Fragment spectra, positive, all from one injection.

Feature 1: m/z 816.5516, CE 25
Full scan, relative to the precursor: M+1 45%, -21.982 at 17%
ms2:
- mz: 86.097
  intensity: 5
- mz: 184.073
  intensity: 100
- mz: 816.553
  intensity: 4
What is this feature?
Best ion formula, uncertain: C47H79NO8P+. RT 7.0 min.
Peaks:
  816.553: C47H79NO8P+ (precursor)
  184.073: C5H15NO4P+
  86.097: C5H12N+

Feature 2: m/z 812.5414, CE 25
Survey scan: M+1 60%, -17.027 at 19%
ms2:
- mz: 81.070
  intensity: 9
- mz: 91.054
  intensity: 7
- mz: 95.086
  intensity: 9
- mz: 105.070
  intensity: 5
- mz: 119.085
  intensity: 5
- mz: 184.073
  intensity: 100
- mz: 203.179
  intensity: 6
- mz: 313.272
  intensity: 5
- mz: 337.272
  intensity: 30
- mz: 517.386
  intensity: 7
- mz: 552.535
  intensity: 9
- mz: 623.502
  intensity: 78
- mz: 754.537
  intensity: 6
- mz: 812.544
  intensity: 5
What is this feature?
[M+NH4]+ of PG 38:6, C44H75O10P (rule-based lipid annotation). RT 7.0 min.
Peaks:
  812.544: C44H79NO10P+ (precursor)
  754.537: C42H77NO8P+ (C2H2O2 lost)
  623.502: C34H72O7P+
  552.535: C35H70NO3+
  203.179: C15H23+
  119.085: C9H11+
  105.070: C8H9+
  95.086: C7H11+
  91.054: C7H7+
  81.070: C6H9+

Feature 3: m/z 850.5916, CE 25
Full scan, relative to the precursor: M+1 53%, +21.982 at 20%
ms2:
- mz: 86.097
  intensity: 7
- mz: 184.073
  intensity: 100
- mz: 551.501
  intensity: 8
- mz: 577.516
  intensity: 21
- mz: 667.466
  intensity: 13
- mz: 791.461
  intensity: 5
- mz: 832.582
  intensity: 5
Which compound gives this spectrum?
Ion C48H85NO9P+, likely [M+H]+ of C48H84NO9P; structure open. Estimated probability 0.91. RT 7.0 min.
Peaks:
  184.073: C5H15NO4P+
  86.097: C5H12N+

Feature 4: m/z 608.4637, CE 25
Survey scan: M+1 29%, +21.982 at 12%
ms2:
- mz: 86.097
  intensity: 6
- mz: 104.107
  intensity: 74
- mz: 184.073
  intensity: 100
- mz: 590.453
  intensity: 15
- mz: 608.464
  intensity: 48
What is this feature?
Lipid: LPC 24:0 (C32H66NO7P, [M+H]+). Branching and the place of the chain on the backbone are not determined. RT 7.0 min.
Peaks:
  608.464: C32H67NO7P+ (precursor)
  590.453: C32H65NO6P+ (H2O lost)
  184.073: C5H15NO4P+
  104.107: C5H14NO+
  86.097: C5H12N+

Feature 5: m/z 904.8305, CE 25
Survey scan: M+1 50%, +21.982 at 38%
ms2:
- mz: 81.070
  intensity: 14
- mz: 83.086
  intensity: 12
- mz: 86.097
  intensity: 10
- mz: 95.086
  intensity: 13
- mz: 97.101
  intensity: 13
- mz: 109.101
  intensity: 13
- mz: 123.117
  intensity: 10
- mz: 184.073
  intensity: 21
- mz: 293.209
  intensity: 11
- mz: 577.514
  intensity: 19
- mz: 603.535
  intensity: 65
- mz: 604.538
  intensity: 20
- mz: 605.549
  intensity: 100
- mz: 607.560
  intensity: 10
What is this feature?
The ion is C57H110NO6+. Estimated probability 1.00. RT 7.0 min.
Peaks:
  605.549: C39H73O4+
  603.535: C39H71O4+
  184.073: C9H12O4+•
  123.117: C9H15+
  109.101: C8H13+
  97.101: C7H13+
  95.086: C7H11+
  83.086: C6H11+
  81.070: C6H9+

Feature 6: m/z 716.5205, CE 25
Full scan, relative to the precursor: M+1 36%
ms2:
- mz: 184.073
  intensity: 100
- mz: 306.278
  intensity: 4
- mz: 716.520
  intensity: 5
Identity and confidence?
The ion is C39H75NO8P+. Estimated probability 0.97. RT 7.0 min.
Peaks:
  716.520: C39H75NO8P+ (precursor)
  184.073: C5H15NO4P+

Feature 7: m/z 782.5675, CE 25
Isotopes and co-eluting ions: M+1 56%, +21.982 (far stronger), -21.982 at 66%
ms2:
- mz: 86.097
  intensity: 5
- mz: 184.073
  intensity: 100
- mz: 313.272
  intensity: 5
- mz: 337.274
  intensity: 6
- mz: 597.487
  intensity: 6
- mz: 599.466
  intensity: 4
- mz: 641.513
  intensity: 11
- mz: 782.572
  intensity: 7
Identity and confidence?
Ion C44H81NO8P+, likely [M+H]+ of C44H80NO8P; structure open. Estimated probability 0.91. RT 7.0 min.
Peaks:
  782.572: C44H81NO8P+ (precursor)
  337.274: C21H37O3+
  184.073: C5H15NO4P+
  86.097: C5H12N+

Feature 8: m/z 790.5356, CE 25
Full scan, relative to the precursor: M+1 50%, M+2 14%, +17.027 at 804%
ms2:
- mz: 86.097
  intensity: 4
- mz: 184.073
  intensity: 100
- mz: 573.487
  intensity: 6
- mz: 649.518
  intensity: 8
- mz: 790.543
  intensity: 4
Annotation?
The ion is C45H77NO8P+. Estimated probability 1.00. RT 7.0 min.
Peaks:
  790.543: C45H77NO8P+ (precursor)
  573.487: C37H65O4+
  184.073: C5H15NO4P+
  86.097: C5H12N+

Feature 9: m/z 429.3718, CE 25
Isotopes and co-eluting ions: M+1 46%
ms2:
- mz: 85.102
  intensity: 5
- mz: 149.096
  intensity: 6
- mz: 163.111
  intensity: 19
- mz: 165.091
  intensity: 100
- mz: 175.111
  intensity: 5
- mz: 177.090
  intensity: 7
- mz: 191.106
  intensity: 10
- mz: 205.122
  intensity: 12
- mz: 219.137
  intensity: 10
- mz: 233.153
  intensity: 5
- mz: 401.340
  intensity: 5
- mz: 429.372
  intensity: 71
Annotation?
The ion is C29H49O2+. Estimated probability 0.98. RT 7.0 min.
Peaks:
  429.372: C29H49O2+ (precursor)
  205.122: C13H17O2+
  191.106: C12H15O2+
  177.090: C11H13O2+
  175.111: C12H15O+
  165.091: C10H13O2+
  163.111: C11H15O+
  149.096: C10H13O+
  85.102: C6H13+

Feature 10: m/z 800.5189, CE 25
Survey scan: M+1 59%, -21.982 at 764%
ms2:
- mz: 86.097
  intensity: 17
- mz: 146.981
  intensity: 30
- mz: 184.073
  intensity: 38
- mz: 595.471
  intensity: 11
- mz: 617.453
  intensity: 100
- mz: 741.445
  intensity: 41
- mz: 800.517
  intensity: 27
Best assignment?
Ion C44H76NNaO8P+, likely [M+Na]+ of C44H76NO8P; structure open. Estimated probability 0.92. RT 7.1 min.
Peaks:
  800.517: C44H76NNaO8P+ (precursor)
  741.445: C41H67NaO8P+ (C3H9N lost)
  146.981: C2H5NaO4P+
  86.097: C5H12N+

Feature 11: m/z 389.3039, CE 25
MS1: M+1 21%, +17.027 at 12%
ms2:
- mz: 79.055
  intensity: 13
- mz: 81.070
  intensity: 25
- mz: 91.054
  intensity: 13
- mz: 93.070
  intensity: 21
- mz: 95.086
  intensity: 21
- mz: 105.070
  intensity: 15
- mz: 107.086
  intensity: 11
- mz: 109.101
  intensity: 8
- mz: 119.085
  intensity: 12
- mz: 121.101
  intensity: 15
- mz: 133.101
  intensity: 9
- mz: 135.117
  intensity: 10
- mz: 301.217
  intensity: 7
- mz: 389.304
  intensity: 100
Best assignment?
The ion is C25H41O3+. Estimated probability 1.00. RT 7.1 min.
Peaks:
  389.304: C25H41O3+ (precursor)
  301.217: C20H29O2+ (C5H12O lost)
  135.117: C10H15+
  133.101: C10H13+
  121.101: C9H13+
  119.085: C9H11+
  109.101: C8H13+
  107.086: C8H11+
  105.070: C8H9+
  95.086: C7H11+
  93.070: C7H9+
  91.054: C7H7+
  81.070: C6H9+
  79.055: C6H7+

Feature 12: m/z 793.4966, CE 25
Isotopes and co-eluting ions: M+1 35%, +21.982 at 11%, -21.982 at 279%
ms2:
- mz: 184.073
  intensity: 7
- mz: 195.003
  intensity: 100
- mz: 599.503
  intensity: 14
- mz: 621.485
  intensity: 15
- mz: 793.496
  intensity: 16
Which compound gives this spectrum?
Ion C42H75NaO10P+, likely [M+Na]+ of C42H75O10P; structure open. Estimated probability 0.97. RT 7.2 min.
Peaks:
  793.496: C42H75NaO10P+ (precursor)
  195.003: C3H9NaO6P+

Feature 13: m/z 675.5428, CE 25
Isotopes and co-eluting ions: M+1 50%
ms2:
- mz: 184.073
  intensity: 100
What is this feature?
Ion C37H76N2O6P+, likely [M+H]+ of C37H75N2O6P; structure open. Estimated probability 0.96. RT 7.2 min.
Peaks:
  184.073: C5H15NO4P+

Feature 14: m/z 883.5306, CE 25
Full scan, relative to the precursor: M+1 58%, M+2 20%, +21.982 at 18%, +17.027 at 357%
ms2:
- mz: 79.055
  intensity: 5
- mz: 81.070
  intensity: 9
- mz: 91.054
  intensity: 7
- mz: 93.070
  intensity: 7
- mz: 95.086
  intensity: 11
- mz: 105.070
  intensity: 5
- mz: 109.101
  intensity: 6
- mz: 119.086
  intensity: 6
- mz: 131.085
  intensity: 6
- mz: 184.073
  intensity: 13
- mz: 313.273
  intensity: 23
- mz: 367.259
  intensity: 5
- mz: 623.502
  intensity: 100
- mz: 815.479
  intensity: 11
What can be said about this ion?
Lipid PI 38:6 (C47H79O13P, [M+H]+); chains and positions are not fixed. Estimated probability 0.96. RT 7.2 min.
Peaks:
  184.073: C9H12O4+•
  131.085: C10H11+
  119.086: C9H11+
  109.101: C8H13+
  105.070: C8H9+
  95.086: C7H11+
  93.070: C7H9+
  91.054: C7H7+
  81.070: C6H9+
  79.055: C6H7+

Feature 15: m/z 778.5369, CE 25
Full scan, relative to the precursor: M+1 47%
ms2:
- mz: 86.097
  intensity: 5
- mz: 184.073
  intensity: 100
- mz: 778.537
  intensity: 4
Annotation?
Ion C44H77NO8P+, likely [M+H]+ of C44H76NO8P; structure open. Estimated probability 0.97. RT 7.2 min.
Peaks:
  778.537: C44H77NO8P+ (precursor)
  184.073: C5H15NO4P+
  86.097: C5H12N+

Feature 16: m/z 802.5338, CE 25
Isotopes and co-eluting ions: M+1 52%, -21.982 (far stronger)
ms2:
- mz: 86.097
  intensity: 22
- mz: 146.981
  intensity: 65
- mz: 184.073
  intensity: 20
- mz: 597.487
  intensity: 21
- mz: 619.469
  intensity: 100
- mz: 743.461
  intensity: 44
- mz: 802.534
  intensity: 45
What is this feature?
Ion C44H78NNaO8P+, likely [M+Na]+ of C44H78NO8P; structure open. Likely class: Glycerophospholipids. Estimated probability 0.97. RT 7.2 min.
Peaks:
  802.534: C44H78NNaO8P+ (precursor)
  743.461: C41H69NaO8P+ (C3H9N lost)
  146.981: C2H5NaO4P+
  86.097: C5H12N+

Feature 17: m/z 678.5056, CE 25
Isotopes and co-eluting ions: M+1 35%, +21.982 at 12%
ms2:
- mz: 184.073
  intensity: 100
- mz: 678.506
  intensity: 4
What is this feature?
Ion C36H73NO8P+, likely [M+H]+ of C36H72NO8P; structure open. Estimated probability 1.00. RT 7.2 min.
Peaks:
  678.506: C36H73NO8P+ (precursor)
  184.073: C5H15NO4P+

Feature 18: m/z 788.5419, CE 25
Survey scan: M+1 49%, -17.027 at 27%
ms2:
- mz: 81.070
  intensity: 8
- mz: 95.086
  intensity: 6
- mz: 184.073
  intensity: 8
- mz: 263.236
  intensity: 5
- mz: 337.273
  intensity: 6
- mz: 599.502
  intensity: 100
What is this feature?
Lipid: PG 36:4 (C42H75O10P, [M+NH4]+). RT 7.2 min.
Peaks:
  599.502: C39H67O4+
  95.086: C7H11+
  81.070: C6H9+

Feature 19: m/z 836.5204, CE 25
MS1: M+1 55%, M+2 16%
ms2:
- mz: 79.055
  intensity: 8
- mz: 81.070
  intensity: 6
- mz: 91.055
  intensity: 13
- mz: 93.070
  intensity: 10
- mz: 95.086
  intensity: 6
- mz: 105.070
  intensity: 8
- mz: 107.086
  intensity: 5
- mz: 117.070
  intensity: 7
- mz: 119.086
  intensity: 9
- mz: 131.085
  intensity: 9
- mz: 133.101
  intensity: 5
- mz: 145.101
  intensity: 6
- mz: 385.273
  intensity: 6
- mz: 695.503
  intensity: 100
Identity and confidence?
Lipid: PE 44:12 (C49H74NO8P, [M+H]+). RT 7.2 min.
Peaks:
  145.101: C11H13+
  133.101: C10H13+
  131.085: C10H11+
  119.086: C9H11+
  117.070: C9H9+
  107.086: C8H11+
  105.070: C8H9+
  95.086: C7H11+
  93.070: C7H9+
  91.055: C7H7+
  81.070: C6H9+
  79.055: C6H7+

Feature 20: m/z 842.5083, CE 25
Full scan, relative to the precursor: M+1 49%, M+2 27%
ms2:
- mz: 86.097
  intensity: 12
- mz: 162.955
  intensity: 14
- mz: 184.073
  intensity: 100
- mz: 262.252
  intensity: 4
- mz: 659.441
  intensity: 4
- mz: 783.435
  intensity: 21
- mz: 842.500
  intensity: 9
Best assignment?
Lipid PC 38:7 (C46H78NO8P, [M+K]+); chains and positions are not fixed. Another ion of the same compound would help confirm this. Estimated probability 0.92. RT 7.2 min.
Peaks:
  783.435: C43H69KO8P+ (C3H9N lost)
  162.955: C2H5KO4P+
  86.097: C5H12N+

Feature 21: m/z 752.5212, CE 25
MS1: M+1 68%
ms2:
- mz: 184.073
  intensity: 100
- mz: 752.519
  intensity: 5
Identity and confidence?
Lipid PC 34:5 (C42H74NO8P, [M+H]+); chains and positions are not fixed. Estimated probability 0.99. RT 7.3 min.
Peaks:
  752.519: C42H75NO8P+ (precursor)
  184.073: C5H15NO4P+

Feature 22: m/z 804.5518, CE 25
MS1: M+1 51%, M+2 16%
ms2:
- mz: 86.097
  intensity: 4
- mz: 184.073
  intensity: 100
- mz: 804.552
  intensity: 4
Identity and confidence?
Ion C46H79NO8P+, likely [M+H]+ of C46H78NO8P; structure open. Likely class: Glycerophospholipids. Estimated probability 0.98. RT 7.3 min.
Peaks:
  804.552: C46H79NO8P+ (precursor)
  184.073: C5H15NO4P+
  86.097: C5H12N+

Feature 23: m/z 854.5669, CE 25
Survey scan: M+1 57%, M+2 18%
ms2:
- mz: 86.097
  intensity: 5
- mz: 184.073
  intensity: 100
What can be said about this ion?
Lipid PC 42:10 (C50H80NO8P, [M+H]+); chains and positions are not fixed. Estimated probability 0.98. RT 7.3 min.
Peaks:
  184.073: C5H15NO4P+
  86.097: C5H12N+

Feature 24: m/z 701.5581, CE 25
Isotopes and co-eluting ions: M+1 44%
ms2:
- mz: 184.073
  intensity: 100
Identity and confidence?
Ion C39H78N2O6P+, likely [M+H]+ of C39H77N2O6P; structure open. Likely class: Sphingolipids. Estimated probability 1.00. RT 7.3 min.
Peaks:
  184.073: C5H15NO4P+

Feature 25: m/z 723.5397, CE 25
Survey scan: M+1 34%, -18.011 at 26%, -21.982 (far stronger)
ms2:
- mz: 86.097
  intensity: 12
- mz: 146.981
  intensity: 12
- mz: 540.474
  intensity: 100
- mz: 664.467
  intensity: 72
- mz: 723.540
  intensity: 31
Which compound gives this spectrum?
Lipid SM 34:2;O2 (C39H77N2O6P, [M+Na]+); chains and positions are not fixed. Estimated probability 0.99. RT 7.3 min.
Peaks:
  723.540: C39H77N2NaO6P+ (precursor)
  664.467: C36H68NNaO6P+ (C3H9N lost)
  540.474: C34H63NNaO2+
  86.097: C5H12N+

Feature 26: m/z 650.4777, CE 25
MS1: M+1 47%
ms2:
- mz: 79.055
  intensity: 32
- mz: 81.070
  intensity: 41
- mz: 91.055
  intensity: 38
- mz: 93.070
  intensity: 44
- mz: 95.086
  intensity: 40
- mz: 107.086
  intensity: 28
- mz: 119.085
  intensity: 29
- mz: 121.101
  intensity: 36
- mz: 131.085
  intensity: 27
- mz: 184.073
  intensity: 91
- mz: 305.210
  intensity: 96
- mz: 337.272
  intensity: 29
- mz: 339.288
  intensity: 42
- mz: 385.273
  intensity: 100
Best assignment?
Fragments are those of a phosphatidylcholine. Mass fits PC 26:0, C34H68NO8P, as [M+H]+. RT 7.3 min.
Peaks:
  385.273: C18H42O6P+
  184.073: C5H15NO4P+
  131.085: C10H11+
  121.101: C9H13+
  119.085: C9H11+
  107.086: C8H11+
  95.086: C7H11+
  93.070: C7H9+
  91.055: C7H7+
  81.070: C6H9+
  79.055: C6H7+

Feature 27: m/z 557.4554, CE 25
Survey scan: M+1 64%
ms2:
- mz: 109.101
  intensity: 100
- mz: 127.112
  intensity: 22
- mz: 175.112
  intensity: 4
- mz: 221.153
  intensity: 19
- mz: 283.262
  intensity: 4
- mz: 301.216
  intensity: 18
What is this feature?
The ion is C36H61O4+. Estimated probability 0.96. RT 7.3 min.
Peaks:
  301.216: C20H29O2+
  221.153: C14H21O2+
  175.112: C12H15O+
  127.112: C8H15O+
  109.101: C8H13+

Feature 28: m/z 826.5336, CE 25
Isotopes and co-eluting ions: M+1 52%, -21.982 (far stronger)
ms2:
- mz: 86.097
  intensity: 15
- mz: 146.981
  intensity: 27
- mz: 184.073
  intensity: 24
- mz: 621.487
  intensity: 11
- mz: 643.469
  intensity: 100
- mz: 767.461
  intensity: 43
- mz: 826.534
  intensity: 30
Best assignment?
Ion C46H78NNaO8P+, likely [M+Na]+ of C46H78NO8P; structure open. Likely class: Glycerophospholipids. Estimated probability 0.97. RT 7.3 min.
Peaks:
  826.534: C46H78NNaO8P+ (precursor)
  767.461: C43H69NaO8P+ (C3H9N lost)
  146.981: C2H5NaO4P+
  86.097: C5H12N+

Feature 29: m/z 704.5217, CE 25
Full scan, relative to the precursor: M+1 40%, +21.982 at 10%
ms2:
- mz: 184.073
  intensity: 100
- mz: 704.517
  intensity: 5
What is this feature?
Lipid PC 30:1 (C38H74NO8P, [M+H]+); chains and positions are not fixed. Estimated probability 0.99. RT 7.4 min.
Peaks:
  704.517: C38H75NO8P+ (precursor)
  184.073: C5H15NO4P+

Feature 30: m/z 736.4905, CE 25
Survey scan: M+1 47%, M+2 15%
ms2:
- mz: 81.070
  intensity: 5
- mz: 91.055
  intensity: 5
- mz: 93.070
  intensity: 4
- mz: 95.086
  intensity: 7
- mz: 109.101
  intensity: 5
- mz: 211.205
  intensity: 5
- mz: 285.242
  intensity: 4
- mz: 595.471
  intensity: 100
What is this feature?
Lipid: PE 36:6 (C41H70NO8P, [M+H]+). RT 7.4 min.
Peaks:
  211.205: C14H27O+
  109.101: C8H13+
  95.086: C7H11+
  93.070: C7H9+
  91.055: C7H7+
  81.070: C6H9+

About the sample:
Mass spectrometer: Thermo Q Exactive Plus Orbitrap
Method: positive mode, reversed phase C18
Run type: pooled QC
This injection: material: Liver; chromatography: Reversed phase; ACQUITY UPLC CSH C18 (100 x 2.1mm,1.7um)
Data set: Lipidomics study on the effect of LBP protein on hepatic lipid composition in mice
